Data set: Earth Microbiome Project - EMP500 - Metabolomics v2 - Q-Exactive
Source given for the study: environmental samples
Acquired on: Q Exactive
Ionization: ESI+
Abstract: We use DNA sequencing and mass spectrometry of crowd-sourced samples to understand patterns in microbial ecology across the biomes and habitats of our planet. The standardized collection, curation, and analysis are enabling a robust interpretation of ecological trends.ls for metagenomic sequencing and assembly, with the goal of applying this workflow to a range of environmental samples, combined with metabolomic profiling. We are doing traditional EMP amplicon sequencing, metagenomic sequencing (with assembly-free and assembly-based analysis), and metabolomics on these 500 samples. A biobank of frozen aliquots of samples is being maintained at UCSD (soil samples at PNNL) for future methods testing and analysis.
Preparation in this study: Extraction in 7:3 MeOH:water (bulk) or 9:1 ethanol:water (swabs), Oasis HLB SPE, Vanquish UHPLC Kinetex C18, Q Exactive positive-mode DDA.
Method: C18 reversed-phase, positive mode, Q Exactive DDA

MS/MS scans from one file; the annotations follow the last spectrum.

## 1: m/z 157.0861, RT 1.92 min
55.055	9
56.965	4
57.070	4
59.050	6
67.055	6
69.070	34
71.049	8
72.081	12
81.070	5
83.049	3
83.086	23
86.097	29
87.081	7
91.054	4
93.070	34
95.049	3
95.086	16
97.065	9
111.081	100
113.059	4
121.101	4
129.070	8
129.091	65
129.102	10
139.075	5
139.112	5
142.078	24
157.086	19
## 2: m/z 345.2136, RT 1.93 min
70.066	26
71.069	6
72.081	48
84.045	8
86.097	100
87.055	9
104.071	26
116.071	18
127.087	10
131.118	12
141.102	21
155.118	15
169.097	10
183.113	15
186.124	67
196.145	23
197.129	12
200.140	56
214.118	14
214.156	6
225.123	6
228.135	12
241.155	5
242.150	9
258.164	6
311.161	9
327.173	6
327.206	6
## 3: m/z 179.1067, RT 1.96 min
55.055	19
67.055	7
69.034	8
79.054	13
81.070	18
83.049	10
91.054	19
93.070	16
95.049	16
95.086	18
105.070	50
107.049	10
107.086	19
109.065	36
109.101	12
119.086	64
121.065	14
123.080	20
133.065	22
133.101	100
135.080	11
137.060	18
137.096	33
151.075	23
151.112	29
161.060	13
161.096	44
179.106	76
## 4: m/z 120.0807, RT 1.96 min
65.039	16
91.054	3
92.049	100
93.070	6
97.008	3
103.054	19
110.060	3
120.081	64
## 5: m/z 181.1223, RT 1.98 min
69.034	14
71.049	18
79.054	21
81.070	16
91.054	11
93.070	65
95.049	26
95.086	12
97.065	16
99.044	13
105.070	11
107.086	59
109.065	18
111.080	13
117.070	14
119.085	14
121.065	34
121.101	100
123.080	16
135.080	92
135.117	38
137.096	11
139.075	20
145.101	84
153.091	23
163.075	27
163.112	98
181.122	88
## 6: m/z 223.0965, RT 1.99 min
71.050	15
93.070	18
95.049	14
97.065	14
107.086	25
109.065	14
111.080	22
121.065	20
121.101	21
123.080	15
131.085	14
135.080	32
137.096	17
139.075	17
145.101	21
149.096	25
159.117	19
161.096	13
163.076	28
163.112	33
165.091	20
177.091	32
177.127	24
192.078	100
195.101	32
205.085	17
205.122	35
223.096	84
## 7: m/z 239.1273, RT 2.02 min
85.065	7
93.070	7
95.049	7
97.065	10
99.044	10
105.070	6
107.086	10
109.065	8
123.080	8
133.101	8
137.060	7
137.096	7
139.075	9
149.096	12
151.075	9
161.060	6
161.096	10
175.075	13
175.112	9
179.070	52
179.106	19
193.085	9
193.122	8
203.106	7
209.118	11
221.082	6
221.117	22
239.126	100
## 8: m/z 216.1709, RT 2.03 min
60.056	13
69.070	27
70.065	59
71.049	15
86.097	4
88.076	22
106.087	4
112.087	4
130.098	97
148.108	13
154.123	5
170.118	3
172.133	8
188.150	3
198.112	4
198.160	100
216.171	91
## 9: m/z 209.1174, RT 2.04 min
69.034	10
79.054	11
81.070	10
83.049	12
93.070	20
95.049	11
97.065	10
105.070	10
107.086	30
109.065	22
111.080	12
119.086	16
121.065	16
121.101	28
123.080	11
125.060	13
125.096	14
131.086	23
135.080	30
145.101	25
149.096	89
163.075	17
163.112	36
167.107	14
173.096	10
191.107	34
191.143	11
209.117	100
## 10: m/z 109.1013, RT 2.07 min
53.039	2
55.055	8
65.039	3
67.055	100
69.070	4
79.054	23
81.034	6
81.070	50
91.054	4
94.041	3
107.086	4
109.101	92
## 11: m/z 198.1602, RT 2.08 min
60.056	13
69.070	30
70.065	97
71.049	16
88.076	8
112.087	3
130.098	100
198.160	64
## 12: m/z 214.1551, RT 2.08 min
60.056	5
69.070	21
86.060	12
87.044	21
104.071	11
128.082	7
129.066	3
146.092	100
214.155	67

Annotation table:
1 (157.0861): The ion is best explained as C8H13O3+.
Fragment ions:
  157.086 = precursor
  139.075 = C8H11O2+ (loss of H2O)
  129.091 = C7H13O2+ (loss of CO)
  113.059 = C6H9O2+ (loss of C2H4O)
  111.081 = C7H11O+ (loss of CH2O2)
  97.065 = C6H9O+ (loss of C2H4O2)
  95.086 = C7H11+ (loss of CH2O3)
  93.070 = C7H9+ (loss of CH2O2 + H2O)
  87.081 = C5H11O+ (loss of C3H2O2)
  83.086 = C6H11+ (loss of C2H2O3)
  81.070 = C6H9+ (loss of C2H4O3)
  71.049 = C4H7O+ (loss of C4H6O2)
  69.070 = C5H9+ (loss of C3H4O3)
  67.055 = C5H7+ (loss of C3H6O3)
  59.050 = C3H7O+ (loss of C5H6O2)
  55.055 = C4H7+
2 (345.2136): C15H29N4O5+; most likely C15H28N4O5 as [M+H]+. No structure assigned.
Fragment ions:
  242.150 = C11H20N3O3+
  241.155 = C12H21N2O3+
  228.135 = C10H18N3O3+
  225.123 = C11H17N2O3+
  214.156 = C10H20N3O2+
  214.118 = C9H16N3O3+
  200.140 = C9H18N3O2+
  197.129 = C10H17N2O2+
  196.145 = C10H18N3O+
  186.124 = C8H16N3O2+
  183.113 = C9H15N2O2+
  169.097 = C8H13N2O2+
  155.118 = C8H15N2O+
  141.102 = C7H13N2O+
  131.118 = C6H15N2O+
  127.087 = C6H11N2O+
  116.071 = C5H10NO2+
  104.071 = C4H10NO2+
  87.055 = C3H7N2O+
  86.097 = C5H12N+
  84.045 = C4H6NO+
  72.081 = C4H10N+
  70.066 = C4H8N+
Ranked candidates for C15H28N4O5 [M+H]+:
  Asn-Val-Ile, CCC(C)C(NC(=O)C(NC(=O)C(N)CC(N)=O)C(C)C)C(=O)O (11%)
  Asn-Val-Leu, CC(C)CC(NC(=O)C(NC(=O)C(N)CC(N)=O)C(C)C)C(=O)O (5%)
  none of these (84%)
3 (179.1067): Composition C11H15O2+; not identified further. Estimated probability 1.00.
Fragment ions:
  179.106 = precursor
  161.096 = C11H13O+ (loss of H2O)
  151.112 = C10H15O+ (loss of CO)
  151.075 = C9H11O2+ (loss of C2H4)
  137.096 = C9H13O+ (loss of C2H2O)
  137.060 = C8H9O2+ (loss of C3H6)
  135.080 = C9H11O+ (loss of C2H4O)
  133.065 = C9H9O+ (loss of C2H6O)
  123.080 = C8H11O+ (loss of C3H4O)
  121.065 = C8H9O+ (loss of C3H6O)
  119.086 = C9H11+ (loss of C2H4O2)
  109.101 = C8H13+ (loss of C3H2O2)
  109.065 = C7H9O+ (loss of C4H6O)
  107.086 = C8H11+ (loss of C3H4O2)
  107.049 = C7H7O+ (loss of C4H8O)
  105.070 = C8H9+ (loss of C3H6O2)
  95.086 = C7H11+ (loss of C4H4O2)
  95.049 = C6H7O+ (loss of C5H8O)
  93.070 = C7H9+ (loss of C4H6O2)
  91.054 = C7H7+ (loss of C4H8O2)
  83.049 = C5H7O+ (loss of C6H8O)
  81.070 = C6H9+ (loss of C5H6O2)
  79.054 = C6H7+
  69.034 = C4H5O+
  67.055 = C5H7+
  55.055 = C4H7+
4 (120.0807): Composition C8H10N+; not identified further. May be an in-source fragment. Estimated probability 1.00.
Fragment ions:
  103.054 = C8H7+ (loss of NH3)
  93.070 = C7H9+ (loss of HCN)
  92.049 = C6H6N+ (loss of C2H4)
  65.039 = C5H5+ (loss of C3H5N)
5 (181.1223): Composition C11H17O2+; not identified further. Estimated probability 1.00.
Fragment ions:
  181.122 = precursor
  163.112 = C11H15O+ (loss of H2O)
  153.091 = C9H13O2+ (loss of C2H4)
  145.101 = C11H13+ (loss of 2 H2O)
  139.075 = C8H11O2+ (loss of C3H6)
  137.096 = C9H13O+ (loss of C2H4O)
  135.080 = C9H11O+ (loss of C2H6O)
  123.080 = C8H11O+ (loss of C3H6O)
  121.065 = C8H9O+ (loss of C3H8O)
  119.085 = C9H11+ (loss of C2H6O2)
  117.070 = C9H9+ (loss of C2H8O2)
  111.080 = C7H11O+ (loss of C4H6O)
  109.065 = C7H9O+ (loss of C4H8O)
  107.086 = C8H11+ (loss of C3H6O2)
  105.070 = C8H9+ (loss of C3H8O2)
  99.044 = C5H7O2+ (loss of C6H10)
  97.065 = C6H9O+ (loss of C5H8O)
  95.086 = C7H11+ (loss of C4H6O2)
  95.049 = C6H7O+ (loss of C5H10O)
  93.070 = C7H9+ (loss of C4H8O2)
  91.054 = C7H7+ (loss of C4H10O2)
  81.070 = C6H9+
  79.054 = C6H7+
  71.049 = C4H7O+
  69.034 = C4H5O+
6 (223.0965): Composition C12H15O4+; not identified further.
Fragment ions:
  223.096 = precursor
  205.085 = C12H13O3+ (loss of H2O)
  195.101 = C11H15O3+ (loss of CO)
  192.078 = C11H12O3+•
  177.091 = C11H13O2+ (loss of CH2O2)
  165.091 = C10H13O2+ (loss of C2H2O2)
  163.076 = C10H11O2+ (loss of C2H4O2)
  161.096 = C11H13O+ (loss of CH2O3)
  149.096 = C10H13O+ (loss of C2H2O3)
  145.101 = C11H13+ (loss of CH2O4)
  139.075 = C8H11O2+ (loss of C4H4O2)
  137.096 = C9H13O+ (loss of C3H2O3)
  135.080 = C9H11O+ (loss of C3H4O3)
  131.085 = C10H11+ (loss of C2H4O4)
  123.080 = C8H11O+
  121.065 = C8H9O+
  111.080 = C7H11O+
  109.065 = C7H9O+
  107.086 = C8H11+
  97.065 = C6H9O+
  95.049 = C6H7O+
  93.070 = C7H9+
  71.050 = C4H7O+
7 (239.1273): Composition C13H19O4+; not identified further. Estimated probability 0.99.
Fragment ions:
  239.126 = precursor
  221.117 = C13H17O3+ (loss of H2O)
  209.118 = C12H17O3+ (loss of CH2O)
  203.106 = C13H15O2+ (loss of 2 H2O)
  193.122 = C12H17O2+ (loss of CH2O2)
  193.085 = C11H13O3+ (loss of C2H6O)
  179.106 = C11H15O2+ (loss of C2H4O2)
  179.070 = C10H11O3+ (loss of C3H8O)
  175.112 = C12H15O+ (loss of CH2O2 + H2O)
  175.075 = C11H11O2+ (loss of C2H8O2)
  161.096 = C11H13O+ (loss of C2H6O3)
  161.060 = C10H9O2+ (loss of C3H10O2)
  151.075 = C9H11O2+ (loss of C4H8O2)
  149.096 = C10H13O+ (loss of C3H6O3)
  139.075 = C8H11O2+
  137.096 = C9H13O+
  137.060 = C8H9O2+
  123.080 = C8H11O+
  109.065 = C7H9O+
  107.086 = C8H11+
  105.070 = C8H9+
  99.044 = C5H7O2+
  97.065 = C6H9O+
  95.049 = C6H7O+
  93.070 = C7H9+
  85.065 = C5H9O+
8 (216.1709): C10H22N3O2+; most likely C10H21N3O2 as [M+H]+. No structure assigned. Estimated probability 0.83.
Fragment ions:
  216.171 = precursor
  198.160 = C10H20N3O+ (loss of H2O)
  172.133 = C9H18NO2+ (loss of CH4N2)
  154.123 = C9H16NO+ (loss of CH6N2O)
  148.108 = C5H14N3O2+ (loss of C5H8)
  130.098 = C5H12N3O+ (loss of C5H10O)
  112.087 = C5H10N3+
  106.087 = C4H12NO2+
  88.076 = C4H10NO+
  86.097 = C5H12N+
  71.049 = C4H7O+
  70.065 = C4H8N+
  69.070 = C5H9+
9 (209.1174): Composition C12H17O3+; not identified further.
Fragment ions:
  209.117 = precursor
  191.107 = C12H15O2+ (loss of H2O)
  173.096 = C12H13O+ (loss of 2 H2O)
  167.107 = C10H15O2+ (loss of C2H2O)
  163.112 = C11H15O+ (loss of CH2O2)
  163.075 = C10H11O2+ (loss of C2H6O)
  149.096 = C10H13O+ (loss of C2H4O2)
  145.101 = C11H13+ (loss of CH2O2 + H2O)
  135.080 = C9H11O+ (loss of C3H6O2)
  131.086 = C10H11+ (loss of C2H6O3)
  125.096 = C8H13O+ (loss of C4H4O2)
  125.060 = C7H9O2+ (loss of C5H8O)
  123.080 = C8H11O+ (loss of C4H6O2)
  121.065 = C8H9O+ (loss of C4H8O2)
  119.086 = C9H11+ (loss of C3H6O3)
  111.080 = C7H11O+ (loss of C5H6O2)
  109.065 = C7H9O+
  107.086 = C8H11+
  105.070 = C8H9+
  97.065 = C6H9O+
  95.049 = C6H7O+
  93.070 = C7H9+
  83.049 = C5H7O+
  81.070 = C6H9+
  79.054 = C6H7+
  69.034 = C4H5O+
10 (109.1013): Composition C8H13+; not identified further. May be an in-source fragment.
Fragment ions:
  109.101 = precursor
  81.070 = C6H9+ (loss of C2H4)
  79.054 = C6H7+ (loss of C2H6)
  69.070 = C5H9+ (loss of C3H4)
  67.055 = C5H7+ (loss of C3H6)
  55.055 = C4H7+ (loss of C4H6)
11 (198.1602): Composition C10H20N3O+; not identified further.
Fragment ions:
  198.160 = precursor
  130.098 = C5H12N3O+ (loss of C5H8)
  88.076 = C4H10NO+
  71.049 = C4H7O+
  70.065 = C4H8N+
  69.070 = C5H9+
12 (214.1551): C10H20N3O2+; most likely C10H19N3O2 as [M+H]+. No structure assigned. Estimated probability 0.99.
Fragment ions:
  214.155 = precursor
  146.092 = C5H12N3O2+ (loss of C5H8)
  128.082 = C5H10N3O+ (loss of C5H10O)
  104.071 = C4H10NO2+
  87.044 = C4H7O2+
  86.060 = C4H8NO+
  69.070 = C5H9+
Ranked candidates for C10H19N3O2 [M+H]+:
  CC(C)=CCNC(N)=NCCCC(=O)O (21%)
  N-(3-carboxypropyl)-N-(3-methyl-2-butenyl) guanidine, CC(C)=CCN(CCCC(=O)O)C(=N)N (10%)
  CC(C)=CCOC(=O)CCCN=C(N)N (in silico) (6%)
  none of these (63%)
